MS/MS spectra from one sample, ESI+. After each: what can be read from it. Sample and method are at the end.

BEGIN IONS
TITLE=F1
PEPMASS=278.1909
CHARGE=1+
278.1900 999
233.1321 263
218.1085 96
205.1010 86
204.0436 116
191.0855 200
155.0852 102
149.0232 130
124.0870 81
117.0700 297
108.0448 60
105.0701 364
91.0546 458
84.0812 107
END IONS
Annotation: The ion is C20H24N+. (p = 1.00). RT = 151 s.
Peak assignments: 278.1900 = C20H24N+ (precursor); 233.1321 = C18H17+; 205.1010 = C16H13+; 191.0855 = C15H11+; 155.0852 = C12H11+; 117.0700 = C9H9+; 105.0701 = C8H9+; 91.0546 = C7H7+; 84.0812 = C5H10N+

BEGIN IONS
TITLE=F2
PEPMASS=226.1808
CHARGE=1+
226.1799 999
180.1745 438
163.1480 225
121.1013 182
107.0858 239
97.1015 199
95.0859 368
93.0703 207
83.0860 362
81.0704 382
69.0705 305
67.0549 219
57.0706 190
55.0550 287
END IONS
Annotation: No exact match. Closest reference: FA 13:1;O2 ([M+H-H2O]+ 227.1642), shifted by -0.9840 (+HN -O). Ion formula C13H24NO2+. Likely change: O replaced by NH (such as acid to amide). The scaffold is a hypothesis. RT = 152 s.
Peak assignments: 226.1799 = C13H24NO2+ (precursor); 180.1745 = C12H22N+; 163.1480 = C12H19+; 121.1013 = C9H13+; 107.0858 = C8H11+; 97.1015 = C7H13+; 95.0859 = C7H11+; 93.0703 = C7H9+; 83.0860 = C6H11+; 81.0704 = C6H9+; 69.0705 = C5H9+; 67.0549 = C5H7+; 57.0706 = C4H9+; 55.0550 = C4H7+

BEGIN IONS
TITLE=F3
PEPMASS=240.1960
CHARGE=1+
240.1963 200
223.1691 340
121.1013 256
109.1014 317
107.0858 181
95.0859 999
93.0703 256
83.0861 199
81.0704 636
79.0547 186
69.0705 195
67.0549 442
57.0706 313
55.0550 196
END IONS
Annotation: The ion is C14H26NO2+. (p = 0.99). RT = 159 s.
Peak assignments: 240.1963 = C14H26NO2+ (precursor); 223.1691 = C14H23O2+; 121.1013 = C9H13+; 109.1014 = C8H13+; 107.0858 = C8H11+; 95.0859 = C7H11+; 93.0703 = C7H9+; 83.0861 = C6H11+; 81.0704 = C6H9+; 79.0547 = C6H7+; 69.0705 = C5H9+; 67.0549 = C5H7+; 57.0706 = C4H9+; 55.0550 = C4H7+

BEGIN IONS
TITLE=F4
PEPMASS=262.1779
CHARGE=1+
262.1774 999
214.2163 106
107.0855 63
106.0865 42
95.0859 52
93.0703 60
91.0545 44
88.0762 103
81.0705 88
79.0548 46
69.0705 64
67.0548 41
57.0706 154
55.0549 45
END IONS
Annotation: The ion is C14H25NNaO2+. This ion alone may not settle the call. (p = 0.97). RT = 159 s.
Peak assignments: 262.1774 = C14H25NNaO2+ (precursor); 107.0855 = C8H11+; 106.0865 = C4H12NO2+; 95.0859 = C7H11+; 93.0703 = C7H9+; 91.0545 = C7H7+; 88.0762 = C4H10NO+; 81.0705 = C6H9+; 79.0548 = C6H7+; 69.0705 = C5H9+; 67.0548 = C5H7+; 57.0706 = C4H9+; 55.0549 = C4H7+

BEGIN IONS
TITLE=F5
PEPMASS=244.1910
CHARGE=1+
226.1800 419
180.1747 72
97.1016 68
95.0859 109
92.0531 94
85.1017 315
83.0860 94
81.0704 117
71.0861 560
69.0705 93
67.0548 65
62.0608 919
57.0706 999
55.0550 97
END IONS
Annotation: Ion C13H26NO3+, likely [M+H]+ of C13H25NO3; structure open. (p = 0.90). RT = 159 s.
Peak assignments: 226.1800 = C13H24NO2+; 180.1747 = C12H22N+; 97.1016 = C7H13+; 95.0859 = C7H11+; 85.1017 = C6H13+; 83.0860 = C6H11+; 81.0704 = C6H9+; 71.0861 = C5H11+; 69.0705 = C5H9+; 67.0548 = C5H7+; 62.0608 = C2H8NO+; 57.0706 = C4H9+; 55.0550 = C4H7+

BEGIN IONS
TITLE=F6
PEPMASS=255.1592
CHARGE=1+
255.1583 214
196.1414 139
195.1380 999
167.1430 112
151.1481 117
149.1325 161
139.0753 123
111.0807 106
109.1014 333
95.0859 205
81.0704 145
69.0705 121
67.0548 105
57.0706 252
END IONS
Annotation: The ion is C14H23O4+. (p = 0.99). RT = 160 s.
Peak assignments: 255.1583 = C14H23O4+ (precursor); 195.1380 = C12H19O2+; 167.1430 = C11H19O+; 151.1481 = C11H19+; 149.1325 = C11H17+; 139.0753 = C8H11O2+; 111.0807 = C7H11O+; 109.1014 = C8H13+; 95.0859 = C7H11+; 81.0704 = C6H9+; 69.0705 = C5H9+; 67.0548 = C5H7+; 57.0706 = C4H9+

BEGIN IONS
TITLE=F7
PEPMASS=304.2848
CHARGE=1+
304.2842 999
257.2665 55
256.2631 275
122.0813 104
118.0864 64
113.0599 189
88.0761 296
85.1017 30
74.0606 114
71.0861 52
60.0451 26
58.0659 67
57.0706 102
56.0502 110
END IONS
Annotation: The ion is C17H38NO3+. Likely class: Organonitrogen compounds. (p = 0.99). RT = 161 s.
Peak assignments: 304.2842 = C17H38NO3+ (precursor); 256.2631 = C16H34NO+; 122.0813 = C4H12NO3+; 118.0864 = C5H12NO2+; 113.0599 = C6H9O2+; 88.0761 = C4H10NO+; 85.1017 = C6H13+; 74.0606 = C3H8NO+; 71.0861 = C5H11+; 60.0451 = C2H6NO+; 58.0659 = C3H8N+; 57.0706 = C4H9+; 56.0502 = C3H6N+

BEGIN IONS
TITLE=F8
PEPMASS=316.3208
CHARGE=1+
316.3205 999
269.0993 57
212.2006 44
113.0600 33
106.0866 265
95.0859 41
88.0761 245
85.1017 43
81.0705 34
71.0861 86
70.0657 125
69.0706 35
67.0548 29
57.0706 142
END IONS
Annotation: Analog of Lauryldiethanolamine (CCCCCCCCCCCCN(CCO)CCO); mass difference +42.0470, +C3H6. That gives C19H41NO2 ([M+H]+). Treat the relationship as a lead only. RT = 166 s.
Peak assignments: 316.3205 = C19H42NO2+ (precursor); 106.0866 = C4H12NO2+; 88.0761 = C4H10NO+; 85.1017 = C6H13+; 71.0861 = C5H11+; 70.0657 = C4H8N+; 69.0706 = C5H9+; 57.0706 = C4H9+

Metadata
Mass spectrometer: Q Exactive
Run type: blank
Method: C8 column, positive mode, Q Exactive
Study: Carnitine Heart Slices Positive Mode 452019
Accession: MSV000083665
